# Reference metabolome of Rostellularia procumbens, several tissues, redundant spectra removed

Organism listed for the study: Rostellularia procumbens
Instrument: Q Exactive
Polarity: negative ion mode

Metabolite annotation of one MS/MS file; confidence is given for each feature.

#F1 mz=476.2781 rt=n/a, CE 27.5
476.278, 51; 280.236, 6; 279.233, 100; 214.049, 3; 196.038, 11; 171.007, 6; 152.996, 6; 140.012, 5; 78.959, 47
Fragments are those of a lysophosphatidylethanolamine. Mass fits LPE 18:2, C23H44NO7P, as [M-H]-.
Peaks:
78.959 O3P-
140.012 C2H7NO4P-
152.996 C3H6O5P-
171.007 C3H8O6P-
196.038 C5H11NO5P-
279.233 C18H31O2-
476.278 precursor

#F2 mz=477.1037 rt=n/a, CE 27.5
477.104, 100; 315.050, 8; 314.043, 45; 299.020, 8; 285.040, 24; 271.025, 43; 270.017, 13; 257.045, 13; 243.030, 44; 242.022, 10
[M-H]-, C22H22O12, COc1cc(-c2oc3cc(O)cc(O)c3c(=O)c2OC2OC(CO)C(O)C(O)C2O)ccc1O, Isorhamnetin-3-O-glucoside [level 2] Regioisomers cannot be ruled out by MS2. (Flavonoids).
Peaks:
243.030 C13H7O5-
257.045 C14H9O5-
285.040 C15H9O6-
314.043 C16H10O7-•
477.104 precursor

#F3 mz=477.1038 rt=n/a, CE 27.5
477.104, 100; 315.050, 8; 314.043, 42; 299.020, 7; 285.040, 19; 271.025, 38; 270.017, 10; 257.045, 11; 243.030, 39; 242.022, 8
C22H22O12, seen as [M-H]-. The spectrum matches Isorhamnetin-3-O-glucoside, COc1cc(-c2oc3cc(O)cc(O)c3c(=O)c2OC2OC(CO)C(O)C(O)C2O)ccc1O (MSI level 2). Stereochemistry is not determined. Class: Phenylpropanoids and polyketides > Flavonoids.
Peaks:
243.030 C13H7O5-
257.045 C14H9O5-
285.040 C15H9O6-
314.043 C16H10O7-•
477.104 precursor

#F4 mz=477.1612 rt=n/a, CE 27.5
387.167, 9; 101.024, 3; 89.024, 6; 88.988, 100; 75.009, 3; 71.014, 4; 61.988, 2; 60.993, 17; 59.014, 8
The ion is C20H29O13-. Estimated probability 0.92.
Peaks:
59.014 C2H3O2-
60.993 CHO3-
88.988 C2HO4-
89.024 C3H5O3-
387.167 C18H27O9- loss of C2H2O4

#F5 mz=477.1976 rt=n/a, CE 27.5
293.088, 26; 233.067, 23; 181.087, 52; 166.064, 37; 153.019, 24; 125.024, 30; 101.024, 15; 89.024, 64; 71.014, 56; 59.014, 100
The ion is C21H33O12-. Estimated probability 0.99.
Peaks:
59.014 C2H3O2-
71.014 C3H3O2-
89.024 C3H5O3-
101.024 C4H5O3-
125.024 C6H5O3-
153.019 C7H5O4-
166.064 C9H10O3-•
181.087 C10H13O3-
233.067 C9H13O7-
293.088 C11H17O9-

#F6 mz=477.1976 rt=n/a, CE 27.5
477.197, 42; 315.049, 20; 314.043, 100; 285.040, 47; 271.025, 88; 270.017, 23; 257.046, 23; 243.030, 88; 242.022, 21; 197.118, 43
Unassigned.

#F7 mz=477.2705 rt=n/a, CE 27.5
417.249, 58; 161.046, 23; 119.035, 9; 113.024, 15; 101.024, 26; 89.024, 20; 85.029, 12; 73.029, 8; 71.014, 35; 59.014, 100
Level 3: related to the [M+CH3COO]- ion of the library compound, CC(O)C=CC1C(C)C(OC2OC(CO)C(O)C(O)C2O)C(O)CC1(C)C, with +C2H4 (+28.0313 Da). Likely C21H38O8, observed as [M+CH3COO]-. Treat the relationship as a lead only.
Peaks:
59.014 C2H3O2-
71.014 C3H3O2-
73.029 C3H5O2-
85.029 C4H5O2-
89.024 C3H5O3-
101.024 C4H5O3-
113.024 C5H5O3-
161.046 C6H9O5-
417.249 C21H37O8- loss of C2H4O2

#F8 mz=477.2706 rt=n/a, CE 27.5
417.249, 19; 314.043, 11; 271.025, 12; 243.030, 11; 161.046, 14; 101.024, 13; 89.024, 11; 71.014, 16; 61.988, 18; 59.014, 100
The ion is C23H41O10-. Likely class: Prenol lipids. Estimated probability 0.99.
Peaks:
59.014 C2H3O2-
71.014 C3H3O2-
89.024 C3H5O3-
101.024 C4H5O3-
161.046 C6H9O5-
417.249 C21H37O8- loss of C2H4O2
